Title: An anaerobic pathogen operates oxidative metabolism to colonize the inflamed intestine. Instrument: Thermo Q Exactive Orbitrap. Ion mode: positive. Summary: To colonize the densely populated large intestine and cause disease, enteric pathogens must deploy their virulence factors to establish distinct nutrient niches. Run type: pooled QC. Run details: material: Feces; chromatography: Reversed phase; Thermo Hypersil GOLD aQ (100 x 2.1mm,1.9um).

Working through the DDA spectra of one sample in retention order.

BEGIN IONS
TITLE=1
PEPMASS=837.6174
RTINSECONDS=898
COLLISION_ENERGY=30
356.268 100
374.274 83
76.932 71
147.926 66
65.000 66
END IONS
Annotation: Unknown.

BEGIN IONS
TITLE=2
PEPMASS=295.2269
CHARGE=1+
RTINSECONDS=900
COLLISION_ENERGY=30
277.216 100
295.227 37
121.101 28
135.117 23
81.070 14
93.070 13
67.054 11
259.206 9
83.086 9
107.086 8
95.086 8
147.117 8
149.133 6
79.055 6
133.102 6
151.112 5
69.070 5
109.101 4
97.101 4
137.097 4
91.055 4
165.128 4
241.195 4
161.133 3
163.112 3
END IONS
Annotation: The ion is C18H31O3+. Confidence 1.00.
Annotated peaks: 295.227 = C18H31O3+ (precursor); 277.216 = C18H29O2+ loss of H2O; 259.206 = C18H27O+ loss of 2 H2O; 151.112 = C10H15O+; 149.133 = C11H17+; 147.117 = C11H15+; 137.097 = C9H13O+; 135.117 = C10H15+; 133.102 = C10H13+; 121.101 = C9H13+; 109.101 = C8H13+; 107.086 = C8H11+; 97.101 = C7H13+; 95.086 = C7H11+; 93.070 = C7H9+; 83.086 = C6H11+; 81.070 = C6H9+; 79.055 = C6H7+; 69.070 = C5H9+; 67.054 = C5H7+

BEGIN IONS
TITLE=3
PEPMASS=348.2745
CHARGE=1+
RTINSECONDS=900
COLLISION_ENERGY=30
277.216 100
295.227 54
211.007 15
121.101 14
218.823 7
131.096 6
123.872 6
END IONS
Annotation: C18H38NO5+; most likely C18H34O5 as [M+NH4]+. No structure assigned. Confidence 0.96.
Annotated peaks: 295.227 = C18H31O3+ loss of 2 H2O + NH3; 277.216 = C18H29O2+ loss of H9NO3; 121.101 = C9H13+

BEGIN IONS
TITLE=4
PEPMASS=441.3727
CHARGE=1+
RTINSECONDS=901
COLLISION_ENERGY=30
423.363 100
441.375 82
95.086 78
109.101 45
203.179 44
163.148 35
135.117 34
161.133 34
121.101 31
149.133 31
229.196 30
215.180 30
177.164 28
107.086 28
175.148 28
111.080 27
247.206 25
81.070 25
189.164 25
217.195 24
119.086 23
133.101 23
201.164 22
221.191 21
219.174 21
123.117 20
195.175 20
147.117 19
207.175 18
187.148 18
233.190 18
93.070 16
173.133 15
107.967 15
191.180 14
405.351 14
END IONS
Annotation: The ion is C30H49O2+. Class: Prenol lipids. May be an in-source fragment. Confidence 1.00.
Annotated peaks: 441.375 = C30H49O2+ (precursor); 423.363 = C30H47O+ loss of H2O; 247.206 = C17H27O+; 233.190 = C16H25O+; 229.196 = C17H25+; 221.191 = C15H25O+; 219.174 = C15H23O+; 217.195 = C16H25+; 215.180 = C16H23+; 207.175 = C14H23O+; 203.179 = C15H23+; 201.164 = C15H21+; 195.175 = C13H23O+; 191.180 = C14H23+; 189.164 = C14H21+; 187.148 = C14H19+; 177.164 = C13H21+; 175.148 = C13H19+; 173.133 = C13H17+; 163.148 = C12H19+; 161.133 = C12H17+; 149.133 = C11H17+; 147.117 = C11H15+; 135.117 = C10H15+; 133.101 = C10H13+; 123.117 = C9H15+; 121.101 = C9H13+; 119.086 = C9H11+; 111.080 = C7H11O+; 109.101 = C8H13+; 107.086 = C8H11+; 95.086 = C7H11+; 93.070 = C7H9+; 81.070 = C6H9+

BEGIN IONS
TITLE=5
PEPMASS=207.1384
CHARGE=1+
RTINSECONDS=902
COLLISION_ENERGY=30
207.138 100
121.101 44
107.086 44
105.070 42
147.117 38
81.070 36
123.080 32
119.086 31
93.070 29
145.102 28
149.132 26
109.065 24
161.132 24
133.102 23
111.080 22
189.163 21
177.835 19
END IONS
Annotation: The ion is C13H19O2+. Confidence 0.99.
Ranked candidates for C13H18O2 [M+H]+: CC1=CC2=CCC(C)(C)C2(O)CC(=O)C1 (9%); 2,2,4-trimethyl-3-[(E)-3-oxobut-1-enyl]cyclohex-3-en-1-one, CC(=O)C=CC1=C(C)CCC(=O)C1(C)C (6%); 2-oxo-4-(2,6,6-trimethylcyclohexen-1-yl)but-3-enal, CC1=C(C=CC(=O)C=O)C(C)(C)CCC1 (5%); something else (80%)
Annotated peaks: 207.138 = C13H19O2+ (precursor); 161.132 = C12H17+ loss of CH2O2; 147.117 = C11H15+ loss of C2H4O2; 145.102 = C11H13+ loss of C2H6O2; 133.102 = C10H13+ loss of C3H6O2; 123.080 = C8H11O+ loss of C5H8O; 121.101 = C9H13+ loss of C4H6O2; 119.086 = C9H11+ loss of C4H8O2; 111.080 = C7H11O+ loss of C6H8O; 109.065 = C7H9O+ loss of C6H10O; 107.086 = C8H11+; 105.070 = C8H9+; 93.070 = C7H9+; 81.070 = C6H9+

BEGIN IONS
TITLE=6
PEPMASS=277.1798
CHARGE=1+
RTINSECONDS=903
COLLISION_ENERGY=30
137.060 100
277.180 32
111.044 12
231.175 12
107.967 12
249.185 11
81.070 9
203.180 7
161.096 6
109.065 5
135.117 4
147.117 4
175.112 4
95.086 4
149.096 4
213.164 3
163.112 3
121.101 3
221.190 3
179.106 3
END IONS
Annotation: The ion is C17H25O3+. Confidence 1.00.
Annotated peaks: 277.180 = C17H25O3+ (precursor); 249.185 = C16H25O2+ loss of CO; 231.175 = C16H23O+ loss of CH2O2; 203.180 = C15H23+ loss of C2H2O3; 175.112 = C12H15O+; 161.096 = C11H13O+; 147.117 = C11H15+; 137.060 = C8H9O2+; 135.117 = C10H15+; 111.044 = C6H7O2+; 109.065 = C7H9O+; 81.070 = C6H9+

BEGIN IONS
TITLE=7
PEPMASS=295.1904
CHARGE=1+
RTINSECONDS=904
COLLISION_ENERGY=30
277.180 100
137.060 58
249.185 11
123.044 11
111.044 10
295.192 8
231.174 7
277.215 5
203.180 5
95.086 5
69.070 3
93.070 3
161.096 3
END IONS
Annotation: The ion is C17H27O4+. Confidence 0.99.
Annotated peaks: 295.192 = C17H27O4+ (precursor); 277.180 = C17H25O3+ loss of H2O; 249.185 = C16H25O2+ loss of CH2O2; 231.174 = C16H23O+ loss of CH2O2 + H2O; 203.180 = C15H23+ loss of C2H4O4; 137.060 = C8H9O2+; 123.044 = C7H7O2+; 111.044 = C6H7O2+; 95.086 = C7H11+

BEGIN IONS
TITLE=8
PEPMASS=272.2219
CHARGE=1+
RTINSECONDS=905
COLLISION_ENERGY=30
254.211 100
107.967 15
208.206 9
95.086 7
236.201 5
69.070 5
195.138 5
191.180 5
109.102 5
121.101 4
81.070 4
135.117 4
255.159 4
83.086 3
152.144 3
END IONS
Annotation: C15H30NO3+; most likely C15H29NO3 as [M+H]+. No structure assigned. Confidence 0.95.
Ranked candidates for C15H29NO3 [M+H]+: 15-amino-15-oxopentadecanoic acid, NC(=O)CCCCCCCCCCCCCC(=O)O (in silico) (16%); something else (84%)
Annotated peaks: 254.211 = C15H28NO2+ loss of H2O; 236.201 = C15H26NO+ loss of 2 H2O; 208.206 = C14H26N+ loss of CH2O2 + H2O; 195.138 = C12H19O2+ loss of C3H11NO; 191.180 = C14H23+ loss of CH7NO3; 135.117 = C10H15+; 121.101 = C9H13+; 109.102 = C8H13+; 95.086 = C7H11+; 81.070 = C6H9+; 69.070 = C5H9+

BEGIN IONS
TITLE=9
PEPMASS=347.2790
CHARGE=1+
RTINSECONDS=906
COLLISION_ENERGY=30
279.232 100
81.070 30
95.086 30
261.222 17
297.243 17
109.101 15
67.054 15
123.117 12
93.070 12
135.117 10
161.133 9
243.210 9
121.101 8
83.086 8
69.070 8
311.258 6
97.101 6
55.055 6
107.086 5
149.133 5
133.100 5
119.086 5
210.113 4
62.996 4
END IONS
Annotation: C19H39O5+; most likely C19H38O5 as [M+H]+. No structure assigned. Confidence 0.99.
Ranked candidates for C19H38O5 [M+H]+: 9,18-dihydroxy-10-methoxyoctadecanoic acid, COC(CCCCCCCCO)C(O)CCCCCCCC(=O)O (5%); 10,18-dihydroxy-9-methoxyoctadecanoic acid, COC(CCCCCCCC(=O)O)C(O)CCCCCCCCO (5%); methyl 9,10,18-trihydroxyoctadecanoate, COC(=O)CCCCCCCC(O)C(O)CCCCCCCCO (3%); something else (87%)
Annotated peaks: 311.258 = C19H35O3+ loss of 2 H2O; 297.243 = C18H33O3+ loss of CH6O2; 279.232 = C18H31O2+ loss of CH8O3; 261.222 = C18H29O+ loss of CH10O4; 243.210 = C18H27+; 161.133 = C12H17+; 149.133 = C11H17+; 135.117 = C10H15+; 133.100 = C10H13+; 123.117 = C9H15+; 121.101 = C9H13+; 119.086 = C9H11+; 109.101 = C8H13+; 107.086 = C8H11+; 97.101 = C7H13+; 95.086 = C7H11+; 93.070 = C7H9+; 83.086 = C6H11+; 81.070 = C6H9+; 69.070 = C5H9+; 67.054 = C5H7+; 55.055 = C4H7+

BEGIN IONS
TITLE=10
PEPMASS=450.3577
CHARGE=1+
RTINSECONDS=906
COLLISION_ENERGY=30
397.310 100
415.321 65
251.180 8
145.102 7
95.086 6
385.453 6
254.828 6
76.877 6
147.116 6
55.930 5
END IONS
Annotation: C27H48NO4+; most likely C27H44O4 as [M+NH4]+. No structure assigned. Confidence 0.94.
Ranked candidates for C27H44O4 [M+NH4]+: 3beta,7alpha-Dihydroxy-5-cholestenoate, CC(CCCC(C)C1CCC2C3C(O)C=C4CC(O)CCC4(C)C3CCC12C)C(=O)O (24%); CC12CCC3C(C(CCCCCCCC(=O)O)CC4CC(=O)CCC43C)C1CCC2O (5%); something else (71%)
Annotated peaks: 415.321 = C27H43O3+ loss of H2O + NH3; 397.310 = C27H41O2+ loss of 2 H2O + NH3; 147.116 = C11H15+; 145.102 = C11H13+; 95.086 = C7H11+

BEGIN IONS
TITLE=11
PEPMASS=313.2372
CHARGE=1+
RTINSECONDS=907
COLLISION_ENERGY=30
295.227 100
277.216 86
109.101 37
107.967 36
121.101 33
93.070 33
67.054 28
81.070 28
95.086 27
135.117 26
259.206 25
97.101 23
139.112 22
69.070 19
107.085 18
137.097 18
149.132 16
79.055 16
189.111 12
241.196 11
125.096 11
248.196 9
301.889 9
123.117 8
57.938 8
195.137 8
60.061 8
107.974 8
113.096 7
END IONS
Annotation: The ion is C18H33O4+. Confidence 1.00.
Annotated peaks: 295.227 = C18H31O3+ loss of H2O; 277.216 = C18H29O2+ loss of 2 H2O; 259.206 = C18H27O+ loss of 3 H2O; 241.196 = C18H25+ loss of H8O4; 189.111 = C9H17O4+; 149.132 = C11H17+; 139.112 = C9H15O+; 137.097 = C9H13O+; 135.117 = C10H15+; 125.096 = C8H13O+; 123.117 = C9H15+; 121.101 = C9H13+; 113.096 = C7H13O+; 109.101 = C8H13+; 107.085 = C8H11+; 97.101 = C7H13+; 95.086 = C7H11+; 93.070 = C7H9+; 81.070 = C6H9+; 79.055 = C6H7+; 69.070 = C5H9+; 67.054 = C5H7+

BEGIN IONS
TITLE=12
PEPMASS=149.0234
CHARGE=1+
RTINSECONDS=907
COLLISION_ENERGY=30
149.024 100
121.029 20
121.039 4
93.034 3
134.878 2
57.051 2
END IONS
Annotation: The ion is C8H5O3+. May be an in-source fragment. Confidence 1.00.
Annotated peaks: 149.024 = C8H5O3+ (precursor); 121.029 = C7H5O2+ loss of CO; 93.034 = C6H5O+ loss of C2O2

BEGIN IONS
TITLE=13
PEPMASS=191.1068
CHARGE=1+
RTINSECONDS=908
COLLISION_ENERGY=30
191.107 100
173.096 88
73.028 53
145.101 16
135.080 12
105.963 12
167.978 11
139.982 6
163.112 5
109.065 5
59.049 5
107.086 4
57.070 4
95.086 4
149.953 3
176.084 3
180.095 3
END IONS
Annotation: The ion is C12H15O2+. Confidence 0.99.
Annotated peaks: 191.107 = C12H15O2+ (precursor); 173.096 = C12H13O+ loss of H2O; 163.112 = C11H15O+ loss of CO; 145.101 = C11H13+ loss of CH2O2; 135.080 = C9H11O+ loss of C3H4O; 109.065 = C7H9O+ loss of C5H6O; 107.086 = C8H11+ loss of C4H4O2; 95.086 = C7H11+ loss of C5H4O2; 73.028 = C3H5O2+; 59.049 = C3H7O+; 57.070 = C4H9+

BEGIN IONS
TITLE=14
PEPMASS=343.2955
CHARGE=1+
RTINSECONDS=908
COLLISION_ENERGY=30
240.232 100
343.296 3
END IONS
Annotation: The ion is C19H39N2O3+. Confidence 1.00.
Annotated peaks: 343.296 = C19H39N2O3+ (precursor); 240.232 = C15H30NO+

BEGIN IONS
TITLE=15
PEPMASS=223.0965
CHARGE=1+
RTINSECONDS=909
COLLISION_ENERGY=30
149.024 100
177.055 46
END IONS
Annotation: Best structure, with high confidence: Diethyl phthalate, CCOC(=O)c1ccccc1C(=O)OCC (C12H14O4, [M+H]+). Confidence 0.93.
Ranked candidates for C12H14O4 [M+H]+: Diethyl phthalate, CCOC(=O)c1ccccc1C(=O)OCC (93%); something else (7%)
Annotated peaks: 177.055 = C10H9O3+ loss of C2H6O; 149.024 = C8H5O3+ loss of C4H10O

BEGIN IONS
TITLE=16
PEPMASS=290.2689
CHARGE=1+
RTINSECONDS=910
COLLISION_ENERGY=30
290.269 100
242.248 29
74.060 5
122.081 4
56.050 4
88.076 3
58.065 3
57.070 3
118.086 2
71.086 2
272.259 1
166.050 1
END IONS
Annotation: The ion is C16H36NO3+. Confidence 0.99.
Annotated peaks: 290.269 = C16H36NO3+ (precursor); 272.259 = C16H34NO2+ loss of H2O; 242.248 = C15H32NO+ loss of CH4O2; 122.081 = C4H12NO3+; 118.086 = C5H12NO2+; 88.076 = C4H10NO+; 74.060 = C3H8NO+; 71.086 = C5H11+; 58.065 = C3H8N+; 57.070 = C4H9+; 56.050 = C3H6N+

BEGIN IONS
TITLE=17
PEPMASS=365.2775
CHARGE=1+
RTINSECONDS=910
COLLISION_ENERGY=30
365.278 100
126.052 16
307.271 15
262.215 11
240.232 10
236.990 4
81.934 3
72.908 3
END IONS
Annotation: [M+Na]+ of C19H38N2O3: Lauramidopropyl betaine, CCCCCCCCCCCC(=O)NCCC[N+](C)(C)CC(=O)[O-], or an isomer much like it. Confidence 0.93.
Ranked candidates for C19H38N2O3 [M+Na]+: Lauramidopropyl betaine, CCCCCCCCCCCC(=O)NCCC[N+](C)(C)CC(=O)[O-] (93%); something else (7%)
Annotated peaks: 365.278 = C19H38N2NaO3+ (precursor); 307.271 = C17H36N2NaO+ loss of C2H2O2; 262.215 = C15H29NNaO+; 240.232 = C15H30NO+; 126.052 = C4H9NNaO2+

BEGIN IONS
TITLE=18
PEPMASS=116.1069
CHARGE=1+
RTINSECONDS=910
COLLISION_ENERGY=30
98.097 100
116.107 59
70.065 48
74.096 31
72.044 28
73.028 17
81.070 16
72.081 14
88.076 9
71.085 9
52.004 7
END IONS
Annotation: The ion is C6H14NO+. Confidence 1.00.
Annotated peaks: 116.107 = C6H14NO+ (precursor); 98.097 = C6H12N+ loss of H2O; 88.076 = C4H10NO+ loss of C2H4; 81.070 = C6H9+ loss of H2O + NH3; 74.096 = C4H12N+ loss of C2H2O; 72.081 = C4H10N+ loss of C2H4O; 72.044 = C3H6NO+ loss of C3H8; 71.085 = C5H11+ loss of CH3NO; 70.065 = C4H8N+ loss of C2H6O
